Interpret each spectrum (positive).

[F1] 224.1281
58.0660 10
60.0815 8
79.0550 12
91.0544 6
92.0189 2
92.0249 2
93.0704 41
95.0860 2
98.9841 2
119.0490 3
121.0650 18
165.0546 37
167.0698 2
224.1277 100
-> Ion formula C12H18NO3+; adduct and structure open. Confidence 1.00. Observed at 2.7 min.
Assigned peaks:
  224.1277 precursor
  165.0546 C9H9O3+ (C3H9N lost)
  121.0650 C8H9O+
  119.0490 C8H7O+
  95.0860 C7H11+
  93.0704 C7H9+
  91.0544 C7H7+
  79.0550 C6H7+
  60.0815 C3H10N+
  58.0660 C3H8N+
Chance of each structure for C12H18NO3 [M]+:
  tyrosine betaine, C[N+](C)(C)C(Cc1ccc(O)cc1)C(=O)O, p=10%
  C[N+](C)(C)CC(OC(=O)O)c1ccccc1 (in silico), p=5%
  something else, p=85%

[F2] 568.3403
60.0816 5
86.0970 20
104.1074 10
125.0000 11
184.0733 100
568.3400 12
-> lysophosphatidylcholine; LPC 22:6; C30H50NO7P; [M+H]+. Observed at 2.8 min.
Assigned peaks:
  568.3400 precursor
  184.0733 C5H15NO4P+
  125.0000 C2H6O4P+
  104.1074 C5H14NO+
  86.0970 C5H12N+
  60.0816 C3H10N+

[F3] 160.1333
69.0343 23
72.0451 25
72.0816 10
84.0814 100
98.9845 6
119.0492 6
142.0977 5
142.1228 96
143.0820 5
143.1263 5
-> Ion formula C8H18NO2+; adduct and structure open. Confidence 1.00. Observed at 2.8 min.
Assigned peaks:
  142.1228 C8H16NO+ (H2O lost)
  84.0814 C5H10N+ (C3H8O2 lost)
  72.0816 C4H10N+ (C4H8O2 lost)
  72.0451 C3H6NO+ (C5H12O lost)
  69.0343 C4H5O+ (C4H13NO lost)

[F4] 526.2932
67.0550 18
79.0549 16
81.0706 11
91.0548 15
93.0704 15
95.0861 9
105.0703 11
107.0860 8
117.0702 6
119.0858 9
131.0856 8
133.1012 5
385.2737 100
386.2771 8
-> [M+H]+ of LPE 22:6, C27H44NO7P (rule-based lipid annotation). Observed at 2.8 min.
Assigned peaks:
  133.1012 C10H13+
  131.0856 C10H11+
  119.0858 C9H11+
  117.0702 C9H9+
  107.0860 C8H11+
  105.0703 C8H9+
  95.0861 C7H11+
  93.0704 C7H9+
  91.0548 C7H7+
  81.0706 C6H9+
  79.0549 C6H7+
  67.0550 C5H7+

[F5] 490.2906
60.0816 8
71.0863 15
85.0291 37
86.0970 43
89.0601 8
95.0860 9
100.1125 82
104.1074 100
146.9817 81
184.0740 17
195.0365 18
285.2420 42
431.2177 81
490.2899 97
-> Tentative: LPC 14:0 (C22H46NO7P, [M+Na]+). (lysophosphatidylcholine). Observed at 2.8 min.
Assigned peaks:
  490.2899 precursor
  431.2177 C19H37NaO7P+ (C3H9N lost)
  146.9817 C2H5NaO4P+
  104.1074 C5H14NO+
  95.0860 C7H11+
  86.0970 C5H12N+
  71.0863 C5H11+
  60.0816 C3H10N+

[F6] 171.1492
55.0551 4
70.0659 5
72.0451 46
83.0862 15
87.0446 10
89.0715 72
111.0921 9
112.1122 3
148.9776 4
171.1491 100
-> Likely formula C9H18N2O ([M+H]+, ion C9H19N2O+). Confidence 0.92. Observed at 2.8 min.
Assigned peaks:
  171.1491 precursor
  112.1122 C7H14N+ (C2H5NO lost)
  111.0921 C6H11N2+ (C3H8O lost)
  89.0715 C3H9N2O+ (C6H10 lost)
  83.0862 C6H11+ (C3H8N2O lost)
  72.0451 C3H6NO+ (C6H13N lost)
  70.0659 C4H8N+
  55.0551 C4H7+
Chance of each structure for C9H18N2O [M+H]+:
  3-Cyclohexyl-1,1-dimethylurea, CN(C)C(=O)NC1CCCCC1, p=28%
  something else, p=72%

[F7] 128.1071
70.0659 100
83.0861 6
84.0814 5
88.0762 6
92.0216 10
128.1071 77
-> Ion formula C7H14NO+; adduct and structure open. Confidence 0.99. Observed at 2.8 min.
Assigned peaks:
  128.1071 precursor
  88.0762 C4H10NO+ (C3H4 lost)
  84.0814 C5H10N+ (C2H4O lost)
  83.0861 C6H11+ (CH3NO lost)
  70.0659 C4H8N+ (C3H6O lost)

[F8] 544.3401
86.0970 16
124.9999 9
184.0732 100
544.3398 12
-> lysophosphatidylcholine; LPC 20:4; C28H50NO7P; [M+H]+. Observed at 2.9 min.
Assigned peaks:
  544.3398 precursor
  184.0732 C5H15NO4P+
  124.9999 C2H6O4P+
  86.0970 C5H12N+

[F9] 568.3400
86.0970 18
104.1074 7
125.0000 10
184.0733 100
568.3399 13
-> [M+H]+ of LPC 22:6, C30H50NO7P (rule-based lipid annotation). Observed at 2.9 min.
Assigned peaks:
  568.3399 precursor
  184.0733 C5H15NO4P+
  125.0000 C2H6O4P+
  104.1074 C5H14NO+
  86.0970 C5H12N+

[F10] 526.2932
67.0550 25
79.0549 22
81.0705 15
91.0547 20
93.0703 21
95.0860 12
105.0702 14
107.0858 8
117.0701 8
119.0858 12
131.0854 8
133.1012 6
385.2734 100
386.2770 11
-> Fragments are those of a lysophosphatidylethanolamine. Mass fits LPE 22:6, C27H44NO7P, as [M+H]+. Observed at 2.9 min.
Assigned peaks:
  133.1012 C10H13+
  131.0854 C10H11+
  119.0858 C9H11+
  117.0701 C9H9+
  107.0858 C8H11+
  105.0702 C8H9+
  95.0860 C7H11+
  93.0703 C7H9+
  91.0547 C7H7+
  81.0705 C6H9+
  79.0549 C6H7+
  67.0550 C5H7+

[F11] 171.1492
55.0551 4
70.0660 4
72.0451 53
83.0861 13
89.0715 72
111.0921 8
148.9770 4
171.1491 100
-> Likely formula C9H18N2O ([M+H]+, ion C9H19N2O+). Confidence 0.92. Observed at 2.9 min.
Assigned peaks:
  171.1491 precursor
  111.0921 C6H11N2+ (C3H8O lost)
  89.0715 C3H9N2O+ (C6H10 lost)
  83.0861 C6H11+ (C3H8N2O lost)
  72.0451 C3H6NO+ (C6H13N lost)
  70.0660 C4H8N+
  55.0551 C4H7+
Chance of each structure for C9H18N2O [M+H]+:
  3-Cyclohexyl-1,1-dimethylurea, CN(C)C(=O)NC1CCCCC1, p=28%
  something else, p=72%

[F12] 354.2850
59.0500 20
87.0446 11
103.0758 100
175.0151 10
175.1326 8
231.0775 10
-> Likely formula C17H36O6 ([M+NH4]+, ion C17H40NO6+). Likely class: Organooxygen compounds. Confidence 0.93. Observed at 3.0 min.
Assigned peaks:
  175.1326 C9H19O3+
  103.0758 C5H11O2+
  87.0446 C4H7O2+
  59.0500 C3H7O+
Chance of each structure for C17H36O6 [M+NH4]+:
  CCCCOCCOCCOCOCCOCCOCCCC, p=42%
  something else, p=58%

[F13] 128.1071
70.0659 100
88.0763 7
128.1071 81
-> Ion formula C7H14NO+; adduct and structure open. Confidence 0.99. Observed at 3.0 min.
Assigned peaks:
  128.1071 precursor
  88.0763 C4H10NO+ (C3H4 lost)
  70.0659 C4H8N+ (C3H6O lost)

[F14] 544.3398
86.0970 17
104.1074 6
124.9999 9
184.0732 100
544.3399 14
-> [M+H]+ of LPC 20:4, C28H50NO7P (rule-based lipid annotation). Observed at 3.0 min.
Assigned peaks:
  544.3399 precursor
  184.0732 C5H15NO4P+
  124.9999 C2H6O4P+
  104.1074 C5H14NO+
  86.0970 C5H12N+

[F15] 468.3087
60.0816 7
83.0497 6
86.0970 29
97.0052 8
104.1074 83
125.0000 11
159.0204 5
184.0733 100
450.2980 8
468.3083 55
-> lysophosphatidylcholine; LPC 14:0; C22H46NO7P; [M+H]+. Observed at 3.0 min.
Assigned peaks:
  468.3083 precursor
  184.0733 C5H15NO4P+
  159.0204 C6H8O3P+
  125.0000 C2H6O4P+
  104.1074 C5H14NO+
  97.0052 CH6O3P+
  86.0970 C5H12N+
  83.0497 C5H7O+
  60.0816 C3H10N+

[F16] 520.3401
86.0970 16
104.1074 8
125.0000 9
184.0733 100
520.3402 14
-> LPC 18:2, C26H50NO7P, [M+H]+; lysophosphatidylcholine by its class-specific fragments. Observed at 3.0 min.
Assigned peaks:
  520.3402 precursor
  184.0733 C5H15NO4P+
  125.0000 C2H6O4P+
  104.1074 C5H14NO+
  86.0970 C5H12N+

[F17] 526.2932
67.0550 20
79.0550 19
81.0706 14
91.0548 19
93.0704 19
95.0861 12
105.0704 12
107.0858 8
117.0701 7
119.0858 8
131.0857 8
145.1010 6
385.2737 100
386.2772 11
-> LPE 22:6, C27H44NO7P, [M+H]+; lysophosphatidylethanolamine by its class-specific fragments. Observed at 3.1 min.
Assigned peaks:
  145.1010 C11H13+
  131.0857 C10H11+
  119.0858 C9H11+
  117.0701 C9H9+
  107.0858 C8H11+
  105.0704 C8H9+
  95.0861 C7H11+
  93.0704 C7H9+
  91.0548 C7H7+
  81.0706 C6H9+
  79.0550 C6H7+
  67.0550 C5H7+

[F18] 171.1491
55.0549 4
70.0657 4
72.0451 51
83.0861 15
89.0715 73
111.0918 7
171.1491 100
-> Likely formula C9H18N2O ([M+H]+, ion C9H19N2O+). Confidence 0.92. Observed at 3.1 min.
Assigned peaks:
  171.1491 precursor
  111.0918 C6H11N2+ (C3H8O lost)
  89.0715 C3H9N2O+ (C6H10 lost)
  83.0861 C6H11+ (C3H8N2O lost)
  72.0451 C3H6NO+ (C6H13N lost)
  70.0657 C4H8N+
  55.0549 C4H7+
Chance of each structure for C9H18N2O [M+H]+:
  3-Cyclohexyl-1,1-dimethylurea, CN(C)C(=O)NC1CCCCC1, p=28%
  something else, p=72%

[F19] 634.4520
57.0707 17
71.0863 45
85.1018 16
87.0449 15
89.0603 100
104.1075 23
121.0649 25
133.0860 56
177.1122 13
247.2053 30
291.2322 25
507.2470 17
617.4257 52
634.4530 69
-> Ion formula C33H64NO10+; adduct and structure open. Confidence 1.00. Observed at 3.2 min.
Assigned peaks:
  634.4530 precursor
  291.2322 C19H31O2+
  177.1122 C8H17O4+
  133.0860 C6H13O3+
  121.0649 C8H9O+
  89.0603 C4H9O2+
  87.0449 C4H7O2+
  85.1018 C6H13+
  71.0863 C5H11+
  57.0707 C4H9+

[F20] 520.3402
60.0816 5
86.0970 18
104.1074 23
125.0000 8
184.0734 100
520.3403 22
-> LPC 18:2, C26H50NO7P, [M+H]+; lysophosphatidylcholine by its class-specific fragments. Double-bond position and branching are not determined. Observed at 3.2 min.
Assigned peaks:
  520.3403 precursor
  184.0734 C5H15NO4P+
  125.0000 C2H6O4P+
  104.1074 C5H14NO+
  86.0970 C5H12N+
  60.0816 C3H10N+

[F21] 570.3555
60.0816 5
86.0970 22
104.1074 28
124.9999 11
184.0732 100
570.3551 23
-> LPC 22:5, C30H52NO7P, [M+H]+; lysophosphatidylcholine by its class-specific fragments. The chain is known only by its carbons and double bonds. Observed at 3.2 min.
Assigned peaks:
  570.3551 precursor
  184.0732 C5H15NO4P+
  124.9999 C2H6O4P+
  104.1074 C5H14NO+
  86.0970 C5H12N+
  60.0816 C3H10N+

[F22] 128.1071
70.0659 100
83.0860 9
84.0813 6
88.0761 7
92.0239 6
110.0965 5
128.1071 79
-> Ion formula C7H14NO+; adduct and structure open. Confidence 0.99. Observed at 3.2 min.
Assigned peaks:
  128.1071 precursor
  110.0965 C7H12N+ (H2O lost)
  88.0761 C4H10NO+ (C3H4 lost)
  84.0813 C5H10N+ (C2H4O lost)
  83.0860 C6H11+ (CH3NO lost)
  70.0659 C4H8N+ (C3H6O lost)

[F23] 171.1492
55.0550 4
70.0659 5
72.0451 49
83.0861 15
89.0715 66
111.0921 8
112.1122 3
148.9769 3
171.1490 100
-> Likely formula C9H18N2O ([M+H]+, ion C9H19N2O+). Confidence 0.92. Observed at 3.2 min.
Assigned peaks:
  171.1490 precursor
  112.1122 C7H14N+ (C2H5NO lost)
  111.0921 C6H11N2+ (C3H8O lost)
  89.0715 C3H9N2O+ (C6H10 lost)
  83.0861 C6H11+ (C3H8N2O lost)
  72.0451 C3H6NO+ (C6H13N lost)
  70.0659 C4H8N+
  55.0550 C4H7+
Chance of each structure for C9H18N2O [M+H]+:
  3-Cyclohexyl-1,1-dimethylurea, CN(C)C(=O)NC1CCCCC1, p=28%
  something else, p=72%

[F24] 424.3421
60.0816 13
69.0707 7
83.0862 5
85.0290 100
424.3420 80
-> Ion formula C25H46NO4+; adduct and structure open. Likely class: Fatty Acyls. Confidence 1.00. Observed at 3.3 min.
Assigned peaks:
  424.3420 precursor
  85.0290 C4H5O2+
  83.0862 C6H11+
  69.0707 C5H9+
  60.0816 C3H10N+

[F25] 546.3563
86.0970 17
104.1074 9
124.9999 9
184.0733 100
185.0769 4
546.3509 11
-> lysophosphatidylcholine; LPC 20:3; C28H52NO7P; [M+H]+. Observed at 3.3 min.
Assigned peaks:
  184.0733 C5H15NO4P+
  124.9999 C2H6O4P+
  104.1074 C5H14NO+
  86.0970 C5H12N+

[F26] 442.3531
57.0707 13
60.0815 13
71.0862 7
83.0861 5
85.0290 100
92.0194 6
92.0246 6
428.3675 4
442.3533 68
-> acylcarnitine; CAR 18:1;O; C25H47NO5; [M+H]+. Observed at 3.3 min.
Assigned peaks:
  442.3533 precursor
  85.0290 C4H5O2+
  83.0861 C6H11+
  71.0862 C5H11+
  60.0815 C3H10N+
  57.0707 C4H9+

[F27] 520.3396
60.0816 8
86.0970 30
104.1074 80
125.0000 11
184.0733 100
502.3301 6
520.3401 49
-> LPC 18:2, C26H50NO7P, [M+H]+; lysophosphatidylcholine by its class-specific fragments. Observed at 3.3 min.
Assigned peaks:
  520.3401 precursor
  502.3301 C26H49NO6P+ (H2O lost)
  184.0733 C5H15NO4P+
  125.0000 C2H6O4P+
  104.1074 C5H14NO+
  86.0970 C5H12N+
  60.0816 C3H10N+

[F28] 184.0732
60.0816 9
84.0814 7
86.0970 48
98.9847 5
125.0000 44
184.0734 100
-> Ion formula C5H15NO4P+; adduct and structure open. Confidence 1.00. Observed at 3.3 min.
Assigned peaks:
  184.0734 precursor
  125.0000 C2H6O4P+ (C3H9N lost)
  98.9847 H4O4P+ (C5H11N lost)
  86.0970 C5H12N+ (H3PO4 lost)
  84.0814 C5H10N+ (H5O4P lost)
  60.0816 C3H10N+

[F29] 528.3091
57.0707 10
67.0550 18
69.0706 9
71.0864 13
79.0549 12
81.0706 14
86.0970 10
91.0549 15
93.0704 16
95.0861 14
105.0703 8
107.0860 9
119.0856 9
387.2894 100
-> Fragments are those of a lysophosphatidylethanolamine. Mass fits LPE 22:5, C27H46NO7P, as [M+H]+. Observed at 3.3 min.
Assigned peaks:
  119.0856 C9H11+
  107.0860 C8H11+
  105.0703 C8H9+
  95.0861 C7H11+
  93.0704 C7H9+
  91.0549 C7H7+
  81.0706 C6H9+
  79.0549 C6H7+
  71.0864 C5H11+
  69.0706 C5H9+
  67.0550 C5H7+
  57.0707 C4H9+

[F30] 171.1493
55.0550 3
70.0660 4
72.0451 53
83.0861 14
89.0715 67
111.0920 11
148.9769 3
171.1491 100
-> Likely formula C9H18N2O ([M+H]+, ion C9H19N2O+). Confidence 0.92. Observed at 3.4 min.
Assigned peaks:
  171.1491 precursor
  111.0920 C6H11N2+ (C3H8O lost)
  89.0715 C3H9N2O+ (C6H10 lost)
  83.0861 C6H11+ (C3H8N2O lost)
  72.0451 C3H6NO+ (C6H13N lost)
  70.0660 C4H8N+
  55.0550 C4H7+
Chance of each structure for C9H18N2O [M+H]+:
  3-Cyclohexyl-1,1-dimethylurea, CN(C)C(=O)NC1CCCCC1, p=28%
  something else, p=72%

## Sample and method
Organism or sample type: Homo sapiens
Instrument: Q-Exactive MS
Study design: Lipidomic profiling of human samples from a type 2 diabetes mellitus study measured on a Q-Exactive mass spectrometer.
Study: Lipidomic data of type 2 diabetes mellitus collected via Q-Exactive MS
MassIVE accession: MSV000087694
